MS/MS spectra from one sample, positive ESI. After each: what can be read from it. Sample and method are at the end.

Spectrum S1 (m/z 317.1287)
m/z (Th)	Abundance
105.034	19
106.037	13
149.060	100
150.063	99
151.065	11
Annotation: No annotation. tR 303 s.

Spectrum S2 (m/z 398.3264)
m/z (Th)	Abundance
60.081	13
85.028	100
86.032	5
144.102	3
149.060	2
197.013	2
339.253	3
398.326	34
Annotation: Level 3: CAR 16:1 | C23H43NO4 | [M+H]+. tR 305 s.

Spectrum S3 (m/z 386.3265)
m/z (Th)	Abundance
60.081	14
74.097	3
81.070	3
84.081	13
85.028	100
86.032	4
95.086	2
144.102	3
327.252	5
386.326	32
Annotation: Fragments are those of a acylcarnitine. Mass fits CAR 15:0, C22H43NO4, as [M+H]+. tR 307 s.

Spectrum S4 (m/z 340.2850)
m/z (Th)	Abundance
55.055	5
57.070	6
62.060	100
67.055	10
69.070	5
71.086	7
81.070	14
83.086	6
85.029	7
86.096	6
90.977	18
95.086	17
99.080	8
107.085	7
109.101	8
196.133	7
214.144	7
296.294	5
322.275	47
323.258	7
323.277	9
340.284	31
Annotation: Likely formula C20H37NO3 ([M+H]+, ion C20H38NO3+). Class: Organonitrogen compounds. tR 308 s.

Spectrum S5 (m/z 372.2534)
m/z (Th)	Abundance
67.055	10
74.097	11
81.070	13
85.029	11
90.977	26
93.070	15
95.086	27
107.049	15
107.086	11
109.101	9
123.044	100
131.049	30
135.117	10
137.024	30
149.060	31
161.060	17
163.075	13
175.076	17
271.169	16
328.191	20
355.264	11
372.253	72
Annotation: Likely formula C23H33NO3 ([M+H]+, ion C23H34NO3+). Class: Phenols. tR 312 s.
Possible structures for C23H33NO3 [M+H]+ (probability): CC(C)CNC(=O)C=CC=CCCCCCCC=Cc1ccc(O)c(O)c1 (in silico) 18% | CC(C)CNC(=O)C=CCCCCCCCC=Cc1ccc2c(c1)OCO2 3% | none of these 79%

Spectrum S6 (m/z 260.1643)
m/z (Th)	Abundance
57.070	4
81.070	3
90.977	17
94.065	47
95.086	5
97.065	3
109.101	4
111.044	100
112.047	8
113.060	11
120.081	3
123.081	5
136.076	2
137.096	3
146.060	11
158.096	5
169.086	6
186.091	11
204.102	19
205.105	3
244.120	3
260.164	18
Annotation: Ion formula C16H22NO2+; adduct and structure open. tR 312 s.

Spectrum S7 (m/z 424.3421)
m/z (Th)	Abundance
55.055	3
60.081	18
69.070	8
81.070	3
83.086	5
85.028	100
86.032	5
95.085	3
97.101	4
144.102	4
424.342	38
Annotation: Ion formula C25H46NO4+; adduct and structure open. Class: Fatty Acyls. tR 313 s.

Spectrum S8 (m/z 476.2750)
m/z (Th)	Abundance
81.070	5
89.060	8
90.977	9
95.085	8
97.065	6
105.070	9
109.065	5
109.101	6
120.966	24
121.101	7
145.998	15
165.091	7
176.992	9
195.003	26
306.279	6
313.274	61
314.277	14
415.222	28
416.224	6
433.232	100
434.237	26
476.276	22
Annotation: C21H44NO7P, [M+Na]+: LPE 16:0 or an isomer (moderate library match). Class: lysophosphatidylethanolamine. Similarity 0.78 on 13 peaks. tR 315 s.

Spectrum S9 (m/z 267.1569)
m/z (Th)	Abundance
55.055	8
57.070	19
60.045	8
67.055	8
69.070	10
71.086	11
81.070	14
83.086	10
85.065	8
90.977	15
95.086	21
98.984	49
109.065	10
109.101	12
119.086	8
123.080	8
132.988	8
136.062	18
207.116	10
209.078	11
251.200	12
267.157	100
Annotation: Ion formula C13H24NaO4+; adduct and structure open. Another ion of the same compound would help confirm this. tR 315 s.

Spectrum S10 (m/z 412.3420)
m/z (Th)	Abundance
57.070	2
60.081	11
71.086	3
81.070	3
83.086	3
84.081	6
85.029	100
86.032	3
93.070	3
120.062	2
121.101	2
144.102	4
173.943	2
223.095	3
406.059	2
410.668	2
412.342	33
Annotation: Ion formula C24H46NO4+; adduct and structure open. Class: Fatty Acyls. tR 317 s.

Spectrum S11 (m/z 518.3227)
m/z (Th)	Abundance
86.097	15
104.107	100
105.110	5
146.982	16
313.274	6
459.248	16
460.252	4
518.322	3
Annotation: LPC 16:0, C24H50NO7P, [M+Na]+ (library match). (lysophosphatidylcholine). tR 317 s.

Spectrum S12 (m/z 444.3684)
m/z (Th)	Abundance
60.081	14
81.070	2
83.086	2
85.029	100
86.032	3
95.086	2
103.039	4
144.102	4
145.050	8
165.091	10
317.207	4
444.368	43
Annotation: Lipid: CAR 18:0;O (C25H49NO5, [M+H]+). tR 320 s.

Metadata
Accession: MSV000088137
